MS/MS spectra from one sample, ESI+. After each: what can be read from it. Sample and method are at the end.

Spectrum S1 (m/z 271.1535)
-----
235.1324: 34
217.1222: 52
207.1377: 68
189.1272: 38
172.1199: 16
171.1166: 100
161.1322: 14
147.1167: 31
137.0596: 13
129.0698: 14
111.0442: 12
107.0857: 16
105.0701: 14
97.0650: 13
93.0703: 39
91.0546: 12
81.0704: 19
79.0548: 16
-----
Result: C14H23O5+; most likely C14H22O5 as [M+H]+. No structure assigned. RT 3.4 min.

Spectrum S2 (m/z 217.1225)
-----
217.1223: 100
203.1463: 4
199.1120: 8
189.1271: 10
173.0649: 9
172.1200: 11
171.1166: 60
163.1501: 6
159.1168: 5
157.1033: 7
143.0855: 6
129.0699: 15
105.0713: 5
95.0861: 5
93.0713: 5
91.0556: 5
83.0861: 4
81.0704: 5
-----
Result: Peaks explained: 171.1166 C13H15+, 129.0699 C10H9+. Ion formula C14H17O2+; adduct and structure open. RT 3.4 min.

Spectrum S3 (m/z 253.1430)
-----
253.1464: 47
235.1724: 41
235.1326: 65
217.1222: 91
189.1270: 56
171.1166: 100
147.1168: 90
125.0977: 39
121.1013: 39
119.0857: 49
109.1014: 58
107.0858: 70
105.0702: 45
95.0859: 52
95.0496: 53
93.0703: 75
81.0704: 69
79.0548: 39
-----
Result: Ion formula C14H21O4+; adduct and structure open. RT 3.5 min.

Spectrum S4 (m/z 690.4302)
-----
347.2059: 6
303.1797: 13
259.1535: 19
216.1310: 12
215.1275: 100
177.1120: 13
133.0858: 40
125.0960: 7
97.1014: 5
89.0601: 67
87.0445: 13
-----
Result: C31H64NO15+; most likely C31H60O15 as [M+NH4]+. No structure assigned. RT 3.6 min.
Possible structures for C31H60O15 [M+NH4]+ (probability): O=C(O)CCCCCCCC(=O)OCCOCCOCCOCCOCCOCCOCCOCCOCCOCCOCCO (in silico): 0.20; something else: 0.80

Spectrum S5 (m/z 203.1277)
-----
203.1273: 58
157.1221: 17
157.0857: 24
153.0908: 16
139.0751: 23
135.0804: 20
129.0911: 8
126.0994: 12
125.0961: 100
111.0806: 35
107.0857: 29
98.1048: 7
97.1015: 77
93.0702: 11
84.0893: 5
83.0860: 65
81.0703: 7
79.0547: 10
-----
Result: Level 3: related to the [M+H]+ ion of Azelaic acid, O=C(O)CCCCCCCC(=O)O, with +CH2 (+14.0157 Da). (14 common, 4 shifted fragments) Ion C10H19O4+, neutral C10H18O4. The scaffold is a hypothesis. RT 3.6 min.

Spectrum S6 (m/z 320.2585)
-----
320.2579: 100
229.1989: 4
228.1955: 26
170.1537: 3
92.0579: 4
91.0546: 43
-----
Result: C20H34NO2+; most likely C20H34NO2 as [M]+. No structure assigned. RT 3.6 min.
Possible structures for C20H34NO2 [M]+ (probability): C[N+](C)(CCCCCCCCCCC(=O)O)Cc1ccccc1 (in silico): 0.21; something else: 0.79

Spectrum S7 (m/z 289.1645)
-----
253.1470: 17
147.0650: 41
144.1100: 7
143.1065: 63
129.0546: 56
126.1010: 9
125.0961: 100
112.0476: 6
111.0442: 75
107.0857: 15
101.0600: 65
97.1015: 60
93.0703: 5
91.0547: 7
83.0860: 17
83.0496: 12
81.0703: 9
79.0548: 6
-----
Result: Ion formula C14H25O6+; adduct and structure open. RT 3.7 min.

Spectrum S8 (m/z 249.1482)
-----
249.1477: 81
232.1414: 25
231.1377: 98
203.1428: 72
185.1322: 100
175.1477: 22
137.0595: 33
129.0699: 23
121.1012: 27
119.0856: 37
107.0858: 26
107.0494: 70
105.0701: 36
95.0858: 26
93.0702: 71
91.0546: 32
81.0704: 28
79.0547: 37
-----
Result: Ion formula C15H21O3+; adduct and structure open. RT 3.7 min.

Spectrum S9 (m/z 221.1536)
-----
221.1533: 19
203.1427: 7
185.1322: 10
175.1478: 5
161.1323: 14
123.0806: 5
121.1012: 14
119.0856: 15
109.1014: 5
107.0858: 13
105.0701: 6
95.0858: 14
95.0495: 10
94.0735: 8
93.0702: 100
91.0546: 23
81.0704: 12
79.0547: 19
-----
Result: Fragment formulas: 93.0702 C7H9+, 91.0546 C7H7+, 79.0547 C6H7+. Ion formula C14H21O2+; adduct and structure open. RT 3.8 min.

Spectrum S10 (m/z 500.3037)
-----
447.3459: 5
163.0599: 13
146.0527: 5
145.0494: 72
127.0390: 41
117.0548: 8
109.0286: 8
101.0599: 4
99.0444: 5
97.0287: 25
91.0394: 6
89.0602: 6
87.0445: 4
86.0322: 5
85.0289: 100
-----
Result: C22H46NO11+; most likely C22H42O11 as [M+NH4]+. No structure assigned. RT 3.8 min.
Possible structures for C22H42O11 [M+NH4]+ (probability): decyl beta-maltopyranoside, CCCCCCCCCCOC1OC(CO)C(OC2OC(CO)C(O)C(O)C2O)C(O)C1O: 0.10; CCCCCCCCCCOC1OC(CO)C(O)C(O)C1OC1OC(CO)C(O)C(O)C1O: 0.07; something else: 0.83

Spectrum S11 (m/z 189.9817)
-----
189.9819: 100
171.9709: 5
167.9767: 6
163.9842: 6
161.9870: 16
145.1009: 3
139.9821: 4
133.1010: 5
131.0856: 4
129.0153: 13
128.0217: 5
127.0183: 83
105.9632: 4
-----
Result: C7H6Cl2NO+; most likely C7H5Cl2NO as [M+H]+. No structure assigned. Likely class: Benzene and substituted derivatives. RT 3.8 min.
Possible structures for C7H5Cl2NO [M+H]+ (probability): N-(3,4-dichlorophenyl)formamide, O=CNc1ccc(Cl)c(Cl)c1: 0.14; N-(2,5-dichlorophenyl)formamide, O=CNc1cc(Cl)ccc1Cl: 0.11; something else: 0.75

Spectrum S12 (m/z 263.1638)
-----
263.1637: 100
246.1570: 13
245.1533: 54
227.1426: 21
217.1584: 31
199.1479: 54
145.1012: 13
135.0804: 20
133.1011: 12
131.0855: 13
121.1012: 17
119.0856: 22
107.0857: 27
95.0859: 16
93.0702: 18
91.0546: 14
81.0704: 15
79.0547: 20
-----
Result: Main product ions: 245.1533 C16H21O2+, 217.1584 C15H21O+, 199.1479 C15H19+. Ion formula C16H23O3+; adduct and structure open. RT 3.9 min.

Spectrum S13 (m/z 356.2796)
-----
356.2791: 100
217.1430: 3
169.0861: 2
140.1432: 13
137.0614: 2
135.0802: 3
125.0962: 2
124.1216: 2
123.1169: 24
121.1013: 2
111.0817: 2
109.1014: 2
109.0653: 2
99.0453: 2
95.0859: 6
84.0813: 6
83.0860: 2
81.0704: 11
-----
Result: C20H38NO4+; most likely C20H37NO4 as [M+H]+. No structure assigned. Likely class: Fatty Acyls. RT 3.9 min.
Possible structures for C20H37NO4 [M+H]+ (probability): COC(=O)CCCCCCCCC(=O)OC1CC(C)(C)NC(C)(C)C1 (in silico): 0.20; something else: 0.80

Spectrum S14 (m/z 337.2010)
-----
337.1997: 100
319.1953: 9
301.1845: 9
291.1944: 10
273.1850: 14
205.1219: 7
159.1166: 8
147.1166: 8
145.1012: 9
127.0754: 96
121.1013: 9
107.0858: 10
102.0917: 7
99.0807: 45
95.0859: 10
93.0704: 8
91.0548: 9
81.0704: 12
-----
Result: Tentative composition C19H29O5+. RT 4.0 min.

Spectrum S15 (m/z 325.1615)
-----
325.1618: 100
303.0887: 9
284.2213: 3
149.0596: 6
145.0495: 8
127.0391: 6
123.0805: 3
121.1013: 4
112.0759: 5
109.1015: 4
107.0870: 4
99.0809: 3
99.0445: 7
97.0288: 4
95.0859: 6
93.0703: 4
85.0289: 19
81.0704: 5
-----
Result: Ion formula C15H26NaO6+; adduct and structure open. Another ion of the same compound would help confirm this. RT 4.0 min.

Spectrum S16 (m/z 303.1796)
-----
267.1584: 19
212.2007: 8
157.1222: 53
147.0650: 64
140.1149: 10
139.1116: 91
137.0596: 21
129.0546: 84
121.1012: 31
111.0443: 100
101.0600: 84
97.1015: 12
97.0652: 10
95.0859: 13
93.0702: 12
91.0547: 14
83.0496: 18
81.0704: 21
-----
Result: Fragments: 139.1116 C9H15O+, 111.0443 C6H7O2+, 101.0600 C5H9O2+. Ion formula C15H27O6+; adduct and structure open. RT 4.0 min.

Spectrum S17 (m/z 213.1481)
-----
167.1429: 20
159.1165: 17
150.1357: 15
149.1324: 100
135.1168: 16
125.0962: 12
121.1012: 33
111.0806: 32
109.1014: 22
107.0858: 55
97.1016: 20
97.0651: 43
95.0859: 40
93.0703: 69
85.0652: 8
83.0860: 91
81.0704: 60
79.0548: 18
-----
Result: Ion formula C12H21O3+; adduct and structure open. RT 4.0 min.

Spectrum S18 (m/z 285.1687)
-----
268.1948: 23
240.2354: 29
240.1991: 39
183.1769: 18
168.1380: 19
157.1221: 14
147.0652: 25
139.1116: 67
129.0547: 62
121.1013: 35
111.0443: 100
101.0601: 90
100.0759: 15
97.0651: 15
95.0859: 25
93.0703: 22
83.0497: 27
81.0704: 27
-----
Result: Ion formula C15H25O5+; adduct and structure open. RT 4.0 min.

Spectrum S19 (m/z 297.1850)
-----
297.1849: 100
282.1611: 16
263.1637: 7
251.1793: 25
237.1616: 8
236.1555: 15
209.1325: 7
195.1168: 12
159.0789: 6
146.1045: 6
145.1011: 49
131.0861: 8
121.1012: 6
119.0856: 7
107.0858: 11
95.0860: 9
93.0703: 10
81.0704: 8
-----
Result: Ion formula C20H25O2+; adduct and structure open. Likely class: Prenol lipids. RT 4.0 min.

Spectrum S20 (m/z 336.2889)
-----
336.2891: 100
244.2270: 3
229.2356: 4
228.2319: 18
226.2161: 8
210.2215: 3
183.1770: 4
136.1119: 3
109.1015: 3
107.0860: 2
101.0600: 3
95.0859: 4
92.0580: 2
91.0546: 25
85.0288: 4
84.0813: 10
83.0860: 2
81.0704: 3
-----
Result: Ion formula C21H38NO2+; adduct and structure open. Likely class: Benzene and substituted derivatives. RT 4.1 min.

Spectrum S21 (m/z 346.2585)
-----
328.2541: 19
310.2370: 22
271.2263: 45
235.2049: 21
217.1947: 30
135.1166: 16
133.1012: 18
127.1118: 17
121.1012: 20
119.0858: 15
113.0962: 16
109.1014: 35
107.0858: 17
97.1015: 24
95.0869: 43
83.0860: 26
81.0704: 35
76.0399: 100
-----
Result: C18H36NO5+; most likely C18H35NO5 as [M+H]+. No structure assigned. RT 4.1 min.

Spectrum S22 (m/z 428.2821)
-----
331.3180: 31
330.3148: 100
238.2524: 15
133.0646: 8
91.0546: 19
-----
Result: Not annotated. RT 4.1 min.

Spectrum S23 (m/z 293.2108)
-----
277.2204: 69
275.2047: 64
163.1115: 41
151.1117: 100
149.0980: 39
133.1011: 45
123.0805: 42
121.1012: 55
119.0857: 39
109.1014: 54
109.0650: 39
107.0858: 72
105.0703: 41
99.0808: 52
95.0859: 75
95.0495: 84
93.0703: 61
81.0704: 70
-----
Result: Unassigned. RT 4.1 min.

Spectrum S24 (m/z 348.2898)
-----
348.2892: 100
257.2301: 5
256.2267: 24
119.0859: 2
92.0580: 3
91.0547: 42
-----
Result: C22H38NO2+; most likely C22H38NO2 as [M]+. No structure assigned. RT 4.2 min.
Possible structures for C22H38NO2 [M]+ (probability): C[N+](C)(CCCCCCCCCCCCC(=O)O)Cc1ccccc1 (in silico): 0.19; something else: 0.81

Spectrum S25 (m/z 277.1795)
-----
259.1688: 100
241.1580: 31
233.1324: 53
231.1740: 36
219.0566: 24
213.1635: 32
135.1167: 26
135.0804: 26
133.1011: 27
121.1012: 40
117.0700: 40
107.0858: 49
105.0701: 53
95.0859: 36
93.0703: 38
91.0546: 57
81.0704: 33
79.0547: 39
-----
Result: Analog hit: 8-[3-oxo-2-[(E)-pent-2-enyl]cyclopenten-1-yl]octanoic acid | CCC=CCC1=C(CCCCCCCC(=O)O)CCC1=O | [M+H]+ | delta -16.0313 | -CH4. 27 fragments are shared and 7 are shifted. Likely C17H24O3, observed as [M+H]+. The link is tentative. RT 4.2 min.

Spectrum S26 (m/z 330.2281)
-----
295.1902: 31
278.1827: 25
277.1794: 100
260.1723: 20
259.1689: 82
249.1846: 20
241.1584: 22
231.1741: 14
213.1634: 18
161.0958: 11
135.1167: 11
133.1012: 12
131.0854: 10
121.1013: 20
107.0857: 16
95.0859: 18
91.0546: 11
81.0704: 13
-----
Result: C17H32NO5+; most likely C17H28O5 as [M+NH4]+. No structure assigned. RT 4.2 min.

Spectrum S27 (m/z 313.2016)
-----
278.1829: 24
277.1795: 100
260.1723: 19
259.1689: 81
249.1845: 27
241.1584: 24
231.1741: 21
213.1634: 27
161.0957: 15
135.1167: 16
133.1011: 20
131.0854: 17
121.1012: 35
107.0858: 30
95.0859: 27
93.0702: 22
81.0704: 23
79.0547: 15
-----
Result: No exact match. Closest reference: FA 18:2;O3 ([M+H-H2O]+ 311.2217), shifted by +1.9793 (+O -CH2). (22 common, 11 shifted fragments) That gives C17H29O5+. The link is tentative. RT 4.2 min.

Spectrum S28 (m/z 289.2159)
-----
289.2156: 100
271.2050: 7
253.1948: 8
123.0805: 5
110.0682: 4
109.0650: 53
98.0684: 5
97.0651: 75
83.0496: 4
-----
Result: Testosterone, C19H28O2, [M+H]+, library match (level 2). SMILES CC12CCC(=O)C=C1CCC1C2CCC2(C)C(O)CCC12. RT 4.2 min.

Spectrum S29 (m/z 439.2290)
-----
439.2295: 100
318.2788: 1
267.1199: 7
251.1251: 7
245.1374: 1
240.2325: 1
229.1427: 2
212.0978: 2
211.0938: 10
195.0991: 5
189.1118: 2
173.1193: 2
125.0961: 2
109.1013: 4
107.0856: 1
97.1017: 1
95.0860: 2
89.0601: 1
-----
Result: Fragments: 267.1199 C12H20NaO5+, 251.1251 C12H20NaO4+, 211.0938 C9H16NaO4+, 195.0991 C9H16NaO3+. C21H36NaO8+; most likely C21H36O8 as [M+Na]+. No structure assigned. RT 4.3 min.

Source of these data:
Source given for the study: environmental samples
Mass spectrometer: Q Exactive
Preparation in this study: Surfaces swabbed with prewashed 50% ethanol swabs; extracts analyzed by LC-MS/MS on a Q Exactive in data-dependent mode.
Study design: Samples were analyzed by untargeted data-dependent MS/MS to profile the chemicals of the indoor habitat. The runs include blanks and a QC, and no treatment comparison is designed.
Material: surface swab
Setting: roommates apartment
Extract: 50% ethanol swab
Dataset: MS Human Habitat Group 4
